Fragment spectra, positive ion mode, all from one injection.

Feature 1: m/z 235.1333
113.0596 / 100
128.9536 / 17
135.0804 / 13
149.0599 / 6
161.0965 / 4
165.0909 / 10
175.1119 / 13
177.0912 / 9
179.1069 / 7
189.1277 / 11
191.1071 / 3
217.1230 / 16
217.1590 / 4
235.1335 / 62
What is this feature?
Composition C14H19O3+; not identified further. Retention 6.8 min.
Peak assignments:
  113.0596 = C6H9O2+
  135.0804 = C9H11O+
  149.0599 = C9H9O2+ (C5H10O lost)
  165.0909 = C10H13O2+ (C4H6O lost)
  175.1119 = C12H15O+ (C2H4O2 lost)
  177.0912 = C11H13O2+ (C3H6O lost)
  179.1069 = C11H15O2+ (C3H4O lost)
  189.1277 = C13H17O+ (CH2O2 lost)
  217.1230 = C14H17O2+ (H2O lost)
  235.1335 = C14H19O3+ (precursor)

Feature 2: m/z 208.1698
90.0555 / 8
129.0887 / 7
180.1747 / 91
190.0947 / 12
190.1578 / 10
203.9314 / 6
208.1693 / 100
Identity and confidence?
Composition C13H22NO+; not identified further. Retention 4.8 min.
Peak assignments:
  180.1747 = C12H22N+ (CO lost)
  208.1693 = C13H22NO+ (precursor)
Possible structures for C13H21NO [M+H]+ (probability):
  N-(4-methyl-10-methylidenecyclodecen-1-yl)formamide, C=C1CCCCCC(C)CC=C1NC=O, p=10%
  4,4-dimethyl-2-pyrrolidin-1-ylcyclohex-2-ene-1-carbaldehyde, CC1(C)C=C(N2CCCC2)C(C=O)CC1, p=4%
  4,4,6-trimethyl-2-pyrrolidin-1-ylcyclohex-2-en-1-one, CC1CC(C)(C)C=C(N2CCCC2)C1=O, p=3%
  other, p=83%

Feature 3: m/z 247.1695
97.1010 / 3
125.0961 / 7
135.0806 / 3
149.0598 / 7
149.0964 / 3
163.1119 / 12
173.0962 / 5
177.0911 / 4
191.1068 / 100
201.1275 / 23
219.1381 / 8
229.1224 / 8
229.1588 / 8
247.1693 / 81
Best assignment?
Composition C16H23O2+; not identified further. Retention 8.9 min.
Peak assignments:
  125.0961 = C8H13O+
  149.0598 = C9H9O2+ (C7H14 lost)
  163.1119 = C11H15O+ (C5H8O lost)
  173.0962 = C12H13O+ (C4H10O lost)
  191.1068 = C12H15O2+ (C4H8 lost)
  201.1275 = C14H17O+ (C2H6O lost)
  219.1381 = C14H19O2+ (C2H4 lost)
  229.1588 = C16H21O+ (H2O lost)
  247.1693 = C16H23O2+ (precursor)

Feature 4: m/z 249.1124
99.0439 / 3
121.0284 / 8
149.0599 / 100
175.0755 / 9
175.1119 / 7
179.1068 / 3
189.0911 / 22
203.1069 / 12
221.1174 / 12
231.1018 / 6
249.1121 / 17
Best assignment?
Composition C14H17O4+; not identified further. Retention 5.8 min.
Peak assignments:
  121.0284 = C7H5O2+
  149.0599 = C9H9O2+
  175.0755 = C11H11O2+ (C3H6O2 lost)
  175.1119 = C12H15O+ (C2H2O3 lost)
  189.0911 = C12H13O2+ (C2H4O2 lost)
  203.1069 = C13H15O2+ (CH2O2 lost)
  221.1174 = C13H17O3+ (CO lost)
  231.1018 = C14H15O3+ (H2O lost)
  249.1121 = C14H17O4+ (precursor)

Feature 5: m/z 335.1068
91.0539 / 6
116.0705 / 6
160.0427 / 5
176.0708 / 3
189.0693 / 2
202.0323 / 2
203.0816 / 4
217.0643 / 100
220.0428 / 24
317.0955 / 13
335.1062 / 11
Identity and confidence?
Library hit: Penicillin G; C16H18N2O4S; [M+H]+; CC1(C)SC2C(N=C(O)Cc3ccccc3)C(=O)N2C1C(=O)O. Stereochemistry is not determined. Compound class: Organic acids and derivatives / Carboxylic acids and derivatives. Retention 2.7 min.
Peak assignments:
  91.0539 = C7H7+ benzyl/tropylium
  116.0705 = C5H10NO2+
  160.0427 = C6H10NO2S+
  176.0708 = C10H10NO2+
  203.0816 = C11H11N2O2+
  217.0643 = C8H13N2O3S+
  220.0428 = C11H10NO2S+
  317.0955 = C16H17N2O3S+ (H2O lost)
  335.1062 = C16H19N2O4S+ (precursor)

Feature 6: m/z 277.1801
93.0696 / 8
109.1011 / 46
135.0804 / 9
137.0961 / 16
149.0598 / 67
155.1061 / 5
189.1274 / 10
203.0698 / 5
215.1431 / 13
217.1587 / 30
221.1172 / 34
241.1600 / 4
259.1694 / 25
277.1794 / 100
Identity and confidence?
Composition C17H25O3+; not identified further. Retention 8.9 min.
Peak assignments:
  93.0696 = C7H9+
  109.1011 = C8H13+
  135.0804 = C9H11O+
  137.0961 = C9H13O+
  149.0598 = C9H9O2+
  155.1061 = C9H15O2+
  189.1274 = C13H17O+ (C4H8O2 lost)
  215.1431 = C15H19O+ (C2H6O2 lost)
  217.1587 = C15H21O+ (C2H4O2 lost)
  221.1172 = C13H17O3+ (C4H8 lost)
  241.1600 = C17H21O+ (2 H2O lost)
  259.1694 = C17H23O2+ (H2O lost)
  277.1794 = C17H25O3+ (precursor)

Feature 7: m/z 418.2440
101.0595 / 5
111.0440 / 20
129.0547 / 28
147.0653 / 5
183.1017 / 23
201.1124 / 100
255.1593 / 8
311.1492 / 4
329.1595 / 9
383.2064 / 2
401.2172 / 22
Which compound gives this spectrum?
Level 3: C20H32O8 | [M+NH4]+ | (AA-BD)2 cylic or isomer | O=C1CCCCC(=O)OCCCCOC(=O)CCCCC(=O)OCCCCO1. Retention 7.2 min.
Peak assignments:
  101.0595 = C5H9O2+
  111.0440 = C6H7O2+
  129.0547 = C6H9O3+
  147.0653 = C6H11O4+
  183.1017 = C10H15O3+
  201.1124 = C10H17O4+
  255.1593 = C14H23O4+
  401.2172 = C20H33O8+ (NH3 lost)

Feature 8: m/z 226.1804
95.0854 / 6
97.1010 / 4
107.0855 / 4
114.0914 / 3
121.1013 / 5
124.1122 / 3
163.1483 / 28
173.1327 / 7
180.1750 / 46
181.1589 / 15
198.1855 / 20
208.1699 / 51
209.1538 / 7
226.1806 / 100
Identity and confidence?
Composition C13H24NO2+; not identified further. Retention 3.2 min.
Peak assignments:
  95.0854 = C7H11+
  97.1010 = C7H13+
  107.0855 = C8H11+
  114.0914 = C6H12NO+
  121.1013 = C9H13+
  124.1122 = C8H14N+
  163.1483 = C12H19+ (CH5NO2 lost)
  173.1327 = C13H17+ (2 H2O + NH3 lost)
  180.1750 = C12H22N+ (CH2O2 lost)
  181.1589 = C12H21O+ (CH3NO lost)
  198.1855 = C12H24NO+ (CO lost)
  208.1699 = C13H22NO+ (H2O lost)
  209.1538 = C13H21O2+ (NH3 lost)
  226.1806 = C13H24NO2+ (precursor)

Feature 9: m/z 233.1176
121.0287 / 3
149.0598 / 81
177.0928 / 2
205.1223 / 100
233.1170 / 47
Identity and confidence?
Composition C14H17O3+; not identified further. Likely class: Organooxygen compounds. Retention 4.0 min.
Peak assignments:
  149.0598 = C9H9O2+ (C5H8O lost)
  205.1223 = C13H17O2+ (CO lost)
  233.1170 = C14H17O3+ (precursor)

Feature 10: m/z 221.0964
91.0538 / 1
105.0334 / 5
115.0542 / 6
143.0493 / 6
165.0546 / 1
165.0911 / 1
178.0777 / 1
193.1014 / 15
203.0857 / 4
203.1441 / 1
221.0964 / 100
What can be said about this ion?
Composition C16H13O+; not identified further. Retention 9.9 min.
Peak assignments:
  91.0538 = C7H7+
  105.0334 = C7H5O+
  115.0542 = C9H7+
  143.0493 = C10H7O+ (C6H6 lost)
  193.1014 = C15H13+ (CO lost)
  203.0857 = C16H11+ (H2O lost)
  221.0964 = C16H13O+ (precursor)

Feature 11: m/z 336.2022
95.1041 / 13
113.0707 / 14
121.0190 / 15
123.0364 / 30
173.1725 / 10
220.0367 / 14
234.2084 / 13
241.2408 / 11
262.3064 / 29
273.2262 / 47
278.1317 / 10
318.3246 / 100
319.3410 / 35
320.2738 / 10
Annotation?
Unknown. Retention 5.0 min.

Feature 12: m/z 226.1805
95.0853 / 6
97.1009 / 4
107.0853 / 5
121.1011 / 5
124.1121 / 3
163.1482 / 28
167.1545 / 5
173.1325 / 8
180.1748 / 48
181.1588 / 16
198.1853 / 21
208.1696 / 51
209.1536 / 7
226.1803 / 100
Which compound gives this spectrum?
Composition C13H24NO2+; not identified further. Retention 4.3 min.
Peak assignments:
  95.0853 = C7H11+
  97.1009 = C7H13+
  107.0853 = C8H11+
  121.1011 = C9H13+
  124.1121 = C8H14N+
  163.1482 = C12H19+ (CH5NO2 lost)
  173.1325 = C13H17+ (2 H2O + NH3 lost)
  180.1748 = C12H22N+ (CH2O2 lost)
  181.1588 = C12H21O+ (CH3NO lost)
  198.1853 = C12H24NO+ (CO lost)
  208.1696 = C13H22NO+ (H2O lost)
  209.1536 = C13H21O2+ (NH3 lost)
  226.1803 = C13H24NO2+ (precursor)

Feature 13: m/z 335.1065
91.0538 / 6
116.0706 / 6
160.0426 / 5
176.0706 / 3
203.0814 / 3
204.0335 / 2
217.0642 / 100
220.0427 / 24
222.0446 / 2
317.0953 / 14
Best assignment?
[M+H]+, C16H18N2O4S, O=C1C(N=C(O)Cc2ccccc2)C2SC(C)(C)C(C(=O)O)N12, Penicillin G [level 2]. (Organic acids and derivatives > Carboxylic acids and derivatives). Retention 3.8 min.
Peak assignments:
  91.0538 = C7H7+ benzyl/tropylium
  116.0706 = C5H10NO2+
  160.0426 = C6H10NO2S+
  176.0706 = C10H10NO2+
  203.0814 = C11H11N2O2+
  217.0642 = C8H13N2O3S+
  220.0427 = C11H10NO2S+
  317.0953 = C16H17N2O3S+ (H2O lost)

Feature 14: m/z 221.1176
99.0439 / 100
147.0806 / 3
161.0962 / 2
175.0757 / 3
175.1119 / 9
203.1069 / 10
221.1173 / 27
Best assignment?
Composition C13H17O3+; not identified further. Retention 6.1 min.
Peak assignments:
  99.0439 = C5H7O2+
  175.1119 = C12H15O+ (CH2O2 lost)
  203.1069 = C13H15O2+ (H2O lost)
  221.1173 = C13H17O3+ (precursor)

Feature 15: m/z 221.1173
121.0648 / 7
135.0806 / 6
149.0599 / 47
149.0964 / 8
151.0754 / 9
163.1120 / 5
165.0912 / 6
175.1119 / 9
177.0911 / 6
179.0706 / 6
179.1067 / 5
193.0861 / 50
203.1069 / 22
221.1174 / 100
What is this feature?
Composition C13H17O3+; not identified further. Retention 7.1 min.
Peak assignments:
  121.0648 = C8H9O+
  135.0806 = C9H11O+ (C4H6O2 lost)
  149.0599 = C9H9O2+ (C4H8O lost)
  149.0964 = C10H13O+ (C3H4O2 lost)
  151.0754 = C9H11O2+ (C4H6O lost)
  163.1120 = C11H15O+ (C2H2O2 lost)
  165.0912 = C10H13O2+ (C3H4O lost)
  175.1119 = C12H15O+ (CH2O2 lost)
  177.0911 = C11H13O2+ (C2H4O lost)
  179.0706 = C10H11O3+ (C3H6 lost)
  179.1067 = C11H15O2+ (C2H2O lost)
  193.0861 = C11H13O3+ (C2H4 lost)
  203.1069 = C13H15O2+ (H2O lost)
  221.1174 = C13H17O3+ (precursor)

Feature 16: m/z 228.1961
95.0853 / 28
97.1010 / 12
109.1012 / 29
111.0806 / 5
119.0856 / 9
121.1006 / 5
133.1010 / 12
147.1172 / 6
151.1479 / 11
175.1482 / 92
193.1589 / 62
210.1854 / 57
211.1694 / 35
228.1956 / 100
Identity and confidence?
Composition C13H26NO2+; not identified further. Retention 5.9 min.
Peak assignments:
  95.0853 = C7H11+
  97.1010 = C7H13+
  109.1012 = C8H13+
  111.0806 = C7H11O+
  119.0856 = C9H11+
  121.1006 = C9H13+
  133.1010 = C10H13+ (C3H13NO2 lost)
  147.1172 = C11H15+ (C2H11NO2 lost)
  151.1479 = C11H19+ (C2H7NO2 lost)
  175.1482 = C13H19+ (2 H2O + NH3 lost)
  193.1589 = C13H21O+ (H2O + NH3 lost)
  210.1854 = C13H24NO+ (H2O lost)
  211.1694 = C13H23O2+ (NH3 lost)
  228.1956 = C13H26NO2+ (precursor)

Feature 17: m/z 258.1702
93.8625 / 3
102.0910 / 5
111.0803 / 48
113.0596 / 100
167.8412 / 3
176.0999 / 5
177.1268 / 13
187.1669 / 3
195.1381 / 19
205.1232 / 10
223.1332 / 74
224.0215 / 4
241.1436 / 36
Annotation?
Composition C13H24NO4+; not identified further. Likely class: Lactones. Retention 5.5 min.
Peak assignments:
  111.0803 = C7H11O+
  113.0596 = C6H9O2+
  177.1268 = C12H17O+ (CH7NO3 lost)
  195.1381 = C12H19O2+ (CH5NO2 lost)
  205.1232 = C13H17O2+ (2 H2O + NH3 lost)
  223.1332 = C13H19O3+ (H2O + NH3 lost)
  241.1436 = C13H21O4+ (NH3 lost)

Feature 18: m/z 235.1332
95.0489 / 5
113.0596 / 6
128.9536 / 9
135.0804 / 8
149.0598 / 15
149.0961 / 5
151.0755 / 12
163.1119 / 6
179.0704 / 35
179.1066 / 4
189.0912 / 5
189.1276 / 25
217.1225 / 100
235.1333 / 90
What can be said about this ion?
Likely formula C14H18O3 ([M+H]+, ion C14H19O3+). Retention 8.3 min.
Peak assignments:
  95.0489 = C6H7O+
  113.0596 = C6H9O2+
  135.0804 = C9H11O+
  149.0598 = C9H9O2+ (C5H10O lost)
  149.0961 = C10H13O+ (C4H6O2 lost)
  151.0755 = C9H11O2+ (C5H8O lost)
  163.1119 = C11H15O+ (C3H4O2 lost)
  179.0704 = C10H11O3+ (C4H8 lost)
  179.1066 = C11H15O2+ (C3H4O lost)
  189.0912 = C12H13O2+ (C2H6O lost)
  189.1276 = C13H17O+ (CH2O2 lost)
  217.1225 = C14H17O2+ (H2O lost)
  235.1333 = C14H19O3+ (precursor)
Possible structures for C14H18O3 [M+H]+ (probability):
  CCOc1ccc(C2(C(=O)O)CC2(C)C)cc1, p=6%
  3-(4-ethoxyphenyl)-4-methylpent-2-enoic acid, CCOc1ccc(C(=CC(=O)O)C(C)C)cc1, p=4%
  other, p=90%

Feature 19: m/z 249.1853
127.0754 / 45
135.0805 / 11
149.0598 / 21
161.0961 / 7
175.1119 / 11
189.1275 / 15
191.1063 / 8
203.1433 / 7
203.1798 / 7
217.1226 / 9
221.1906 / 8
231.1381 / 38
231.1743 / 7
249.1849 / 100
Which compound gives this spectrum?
Likely formula C16H24O2 ([M+H]+, ion C16H25O2+). Retention 8.8 min.
Peak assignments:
  127.0754 = C7H11O2+
  135.0805 = C9H11O+
  149.0598 = C9H9O2+
  161.0961 = C11H13O+ (C5H12O lost)
  175.1119 = C12H15O+ (C4H10O lost)
  189.1275 = C13H17O+ (C3H8O lost)
  191.1063 = C12H15O2+ (C4H10 lost)
  203.1433 = C14H19O+ (C2H6O lost)
  203.1798 = C15H23+ (CH2O2 lost)
  221.1906 = C15H25O+ (CO lost)
  231.1743 = C16H23O+ (H2O lost)
  249.1849 = C16H25O2+ (precursor)

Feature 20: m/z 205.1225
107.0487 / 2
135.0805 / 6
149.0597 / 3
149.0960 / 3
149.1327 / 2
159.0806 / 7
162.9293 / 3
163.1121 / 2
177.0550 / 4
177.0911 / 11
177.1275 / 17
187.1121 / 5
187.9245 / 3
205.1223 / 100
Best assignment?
Composition C13H17O2+; not identified further. Retention 9.3 min.
Peak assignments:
  107.0487 = C7H7O+ (C6H10O lost)
  135.0805 = C9H11O+ (C4H6O lost)
  149.0597 = C9H9O2+ (C4H8 lost)
  149.0960 = C10H13O+ (C3H4O lost)
  149.1327 = C11H17+ (C2O2 lost)
  159.0806 = C11H11O+ (C2H6O lost)
  163.1121 = C11H15O+ (C2H2O lost)
  177.0911 = C11H13O2+ (C2H4 lost)
  177.1275 = C12H17O+ (CO lost)
  187.1121 = C13H15O+ (H2O lost)
  205.1223 = C13H17O2+ (precursor)

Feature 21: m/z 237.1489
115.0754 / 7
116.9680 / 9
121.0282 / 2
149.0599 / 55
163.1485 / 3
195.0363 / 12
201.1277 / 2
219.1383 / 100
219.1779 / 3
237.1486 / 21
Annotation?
Composition C14H21O3+; not identified further. Likely class: Organooxygen compounds. Retention 6.4 min.
Peak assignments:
  115.0754 = C6H11O2+
  149.0599 = C9H9O2+ (C5H12O lost)
  219.1383 = C14H19O2+ (H2O lost)
  237.1486 = C14H21O3+ (precursor)

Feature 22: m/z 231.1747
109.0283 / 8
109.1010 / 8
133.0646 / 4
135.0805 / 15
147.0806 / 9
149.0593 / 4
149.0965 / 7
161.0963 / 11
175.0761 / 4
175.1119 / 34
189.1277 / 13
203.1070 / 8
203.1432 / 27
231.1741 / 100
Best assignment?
Composition C16H23O+; not identified further. Retention 9.2 min.
Peak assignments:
  109.1010 = C8H13+
  133.0646 = C9H9O+ (C7H14 lost)
  135.0805 = C9H11O+ (C7H12 lost)
  147.0806 = C10H11O+ (C6H12 lost)
  149.0965 = C10H13O+ (C6H10 lost)
  161.0963 = C11H13O+ (C5H10 lost)
  175.1119 = C12H15O+ (C4H8 lost)
  189.1277 = C13H17O+ (C3H6 lost)
  203.1432 = C14H19O+ (C2H4 lost)
  231.1741 = C16H23O+ (precursor)

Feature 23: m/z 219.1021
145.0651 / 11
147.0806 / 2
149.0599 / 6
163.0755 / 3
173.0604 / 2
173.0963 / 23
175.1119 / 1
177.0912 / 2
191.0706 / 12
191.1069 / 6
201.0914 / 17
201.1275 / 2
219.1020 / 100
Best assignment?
Composition C13H15O3+; not identified further. Retention 6.3 min.
Peak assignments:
  145.0651 = C10H9O+ (C3H6O2 lost)
  147.0806 = C10H11O+ (C3H4O2 lost)
  149.0599 = C9H9O2+ (C4H6O lost)
  163.0755 = C10H11O2+ (C3H4O lost)
  173.0604 = C11H9O2+ (C2H6O lost)
  173.0963 = C12H13O+ (CH2O2 lost)
  175.1119 = C12H15O+ (CO2 lost)
  177.0912 = C11H13O2+ (C2H2O lost)
  191.0706 = C11H11O3+ (C2H4 lost)
  191.1069 = C12H15O2+ (CO lost)
  201.0914 = C13H13O2+ (H2O lost)
  219.1020 = C13H15O3+ (precursor)

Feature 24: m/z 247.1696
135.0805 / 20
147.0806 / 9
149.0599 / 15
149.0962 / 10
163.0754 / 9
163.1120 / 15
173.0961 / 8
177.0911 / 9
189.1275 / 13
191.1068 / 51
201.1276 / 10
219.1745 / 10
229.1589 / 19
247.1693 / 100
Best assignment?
Composition C16H23O2+; not identified further. Retention 10.0 min.
Peak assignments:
  135.0805 = C9H11O+
  147.0806 = C10H11O+
  149.0599 = C9H9O2+ (C7H14 lost)
  149.0962 = C10H13O+ (C6H10O lost)
  163.0754 = C10H11O2+ (C6H12 lost)
  163.1120 = C11H15O+ (C5H8O lost)
  173.0961 = C12H13O+ (C4H10O lost)
  177.0911 = C11H13O2+ (C5H10 lost)
  189.1275 = C13H17O+ (C3H6O lost)
  191.1068 = C12H15O2+ (C4H8 lost)
  201.1276 = C14H17O+ (C2H6O lost)
  219.1745 = C15H23O+ (CO lost)
  229.1589 = C16H21O+ (H2O lost)
  247.1693 = C16H23O2+ (precursor)

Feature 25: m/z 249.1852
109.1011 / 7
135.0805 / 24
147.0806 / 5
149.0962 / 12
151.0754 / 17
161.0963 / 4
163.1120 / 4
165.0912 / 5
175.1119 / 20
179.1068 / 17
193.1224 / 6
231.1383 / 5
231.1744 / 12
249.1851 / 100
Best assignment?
Composition C16H25O2+; not identified further. Retention 9.8 min.
Peak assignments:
  109.1011 = C8H13+
  135.0805 = C9H11O+
  147.0806 = C10H11O+
  149.0962 = C10H13O+
  151.0754 = C9H11O2+ (C7H14 lost)
  161.0963 = C11H13O+ (C5H12O lost)
  163.1120 = C11H15O+ (C5H10O lost)
  165.0912 = C10H13O2+ (C6H12 lost)
  175.1119 = C12H15O+ (C4H10O lost)
  179.1068 = C11H15O2+ (C5H10 lost)
  193.1224 = C12H17O2+ (C4H8 lost)
  231.1744 = C16H23O+ (H2O lost)
  249.1851 = C16H25O2+ (precursor)

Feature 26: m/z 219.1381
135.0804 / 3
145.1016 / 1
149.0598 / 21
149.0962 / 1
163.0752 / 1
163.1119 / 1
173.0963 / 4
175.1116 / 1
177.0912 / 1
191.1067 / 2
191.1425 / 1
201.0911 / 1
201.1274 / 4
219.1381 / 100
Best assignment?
Composition C14H19O2+; not identified further. Retention 7.5 min.
Peak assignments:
  135.0804 = C9H11O+ (C5H8O lost)
  145.1016 = C11H13+ (C3H6O2 lost)
  149.0598 = C9H9O2+ (C5H10 lost)
  149.0962 = C10H13O+ (C4H6O lost)
  163.0752 = C10H11O2+ (C4H8 lost)
  163.1119 = C11H15O+ (C3H4O lost)
  173.0963 = C12H13O+ (C2H6O lost)
  175.1116 = C12H15O+ (C2H4O lost)
  177.0912 = C11H13O2+ (C3H6 lost)
  191.1067 = C12H15O2+ (C2H4 lost)
  191.1425 = C13H19O+ (CO lost)
  201.1274 = C14H17O+ (H2O lost)
  219.1381 = C14H19O2+ (precursor)

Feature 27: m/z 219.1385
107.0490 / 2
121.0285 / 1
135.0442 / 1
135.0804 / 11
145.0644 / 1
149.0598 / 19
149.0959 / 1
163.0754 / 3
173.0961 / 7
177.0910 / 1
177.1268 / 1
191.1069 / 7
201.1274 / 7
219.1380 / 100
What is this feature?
Composition C14H19O2+; not identified further. Retention 9.4 min.
Peak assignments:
  107.0490 = C7H7O+
  121.0285 = C7H5O2+ (C7H14 lost)
  135.0442 = C8H7O2+ (C6H12 lost)
  135.0804 = C9H11O+ (C5H8O lost)
  145.0644 = C10H9O+ (C4H10O lost)
  149.0598 = C9H9O2+ (C5H10 lost)
  149.0959 = C10H13O+ (C4H6O lost)
  163.0754 = C10H11O2+ (C4H8 lost)
  173.0961 = C12H13O+ (C2H6O lost)
  177.0910 = C11H13O2+ (C3H6 lost)
  177.1268 = C12H17O+ (C2H2O lost)
  191.1069 = C12H15O2+ (C2H4 lost)
  201.1274 = C14H17O+ (H2O lost)
  219.1380 = C14H19O2+ (precursor)

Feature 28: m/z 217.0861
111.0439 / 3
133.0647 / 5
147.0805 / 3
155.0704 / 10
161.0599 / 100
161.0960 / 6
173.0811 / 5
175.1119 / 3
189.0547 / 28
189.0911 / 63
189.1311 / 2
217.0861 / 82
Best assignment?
Composition C13H13O3+; not identified further. Retention 5.6 min.
Peak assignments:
  133.0647 = C9H9O+ (C4H4O2 lost)
  161.0599 = C10H9O2+ (C3H4O lost)
  161.0960 = C11H13O+ (C2O2 lost)
  189.0547 = C11H9O3+ (C2H4 lost)
  189.0911 = C12H13O2+ (CO lost)
  217.0861 = C13H13O3+ (precursor)

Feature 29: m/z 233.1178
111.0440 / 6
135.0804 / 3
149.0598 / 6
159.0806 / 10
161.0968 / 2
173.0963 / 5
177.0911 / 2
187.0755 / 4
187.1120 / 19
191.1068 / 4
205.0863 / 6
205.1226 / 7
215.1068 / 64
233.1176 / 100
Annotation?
Composition C14H17O3+; not identified further. Retention 6.8 min.
Peak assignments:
  111.0440 = C6H7O2+
  135.0804 = C9H11O+ (C5H6O2 lost)
  149.0598 = C9H9O2+ (C5H8O lost)
  159.0806 = C11H11O+ (C3H6O2 lost)
  173.0963 = C12H13O+ (C2H4O2 lost)
  187.0755 = C12H11O2+ (C2H6O lost)
  187.1120 = C13H15O+ (CH2O2 lost)
  191.1068 = C12H15O2+ (C2H2O lost)
  205.0863 = C12H13O3+ (C2H4 lost)
  205.1226 = C13H17O2+ (CO lost)
  215.1068 = C14H15O2+ (H2O lost)
  233.1176 = C14H17O3+ (precursor)

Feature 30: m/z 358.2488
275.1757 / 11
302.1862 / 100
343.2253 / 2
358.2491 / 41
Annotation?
Likely formula C21H31N3O2 ([M+H]+, ion C21H32N3O2+). Retention 7.9 min.
Peak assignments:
  275.1757 = C16H23N2O2+ (C5H9N lost)
  302.1862 = C17H24N3O2+ (C4H8 lost)
  358.2491 = C21H32N3O2+ (precursor)

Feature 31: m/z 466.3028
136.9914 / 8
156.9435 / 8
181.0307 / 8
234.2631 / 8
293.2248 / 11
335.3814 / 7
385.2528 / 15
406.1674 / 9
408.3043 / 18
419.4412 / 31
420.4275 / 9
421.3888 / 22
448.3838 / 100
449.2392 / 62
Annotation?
Not annotated. Retention 6.2 min.

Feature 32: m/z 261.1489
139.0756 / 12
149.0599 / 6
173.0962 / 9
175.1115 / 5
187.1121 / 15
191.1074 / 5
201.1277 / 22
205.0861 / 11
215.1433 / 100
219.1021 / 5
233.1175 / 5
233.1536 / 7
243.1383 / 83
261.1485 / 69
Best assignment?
Likely formula C16H20O3 ([M+H]+, ion C16H21O3+). Retention 9.9 min.
Peak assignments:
  139.0756 = C8H11O2+
  149.0599 = C9H9O2+
  173.0962 = C12H13O+ (C4H8O2 lost)
  175.1115 = C12H15O+ (C4H6O2 lost)
  187.1121 = C13H15O+ (C3H6O2 lost)
  191.1074 = C12H15O2+ (C4H6O lost)
  201.1277 = C14H17O+ (C2H4O2 lost)
  205.0861 = C12H13O3+ (C4H8 lost)
  215.1433 = C15H19O+ (CH2O2 lost)
  219.1021 = C13H15O3+ (C3H6 lost)
  233.1175 = C14H17O3+ (C2H4 lost)
  233.1536 = C15H21O2+ (CO lost)
  243.1383 = C16H19O2+ (H2O lost)
  261.1485 = C16H21O3+ (precursor)

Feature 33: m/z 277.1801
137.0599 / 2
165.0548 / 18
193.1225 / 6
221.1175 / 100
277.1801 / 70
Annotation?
Composition C17H25O3+; not identified further. Retention 10.4 min.
Peak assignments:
  165.0548 = C9H9O3+
  193.1225 = C12H17O2+ (C5H8O lost)
  221.1175 = C13H17O3+ (C4H8 lost)
  277.1801 = C17H25O3+ (precursor)

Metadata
Species: Homo sapiens
MS platform: LTQ Orbitrap Velos
Study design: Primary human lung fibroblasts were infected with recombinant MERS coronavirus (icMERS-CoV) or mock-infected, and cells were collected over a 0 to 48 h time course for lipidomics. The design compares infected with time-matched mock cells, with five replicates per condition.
Run details: treatment: mock infection (no virus); material: primary lung fibroblasts; method: lipidomics LC-MS/MS, positive mode, HSS T3, LTQ Orbitrap Velos; time: 12 h
Study: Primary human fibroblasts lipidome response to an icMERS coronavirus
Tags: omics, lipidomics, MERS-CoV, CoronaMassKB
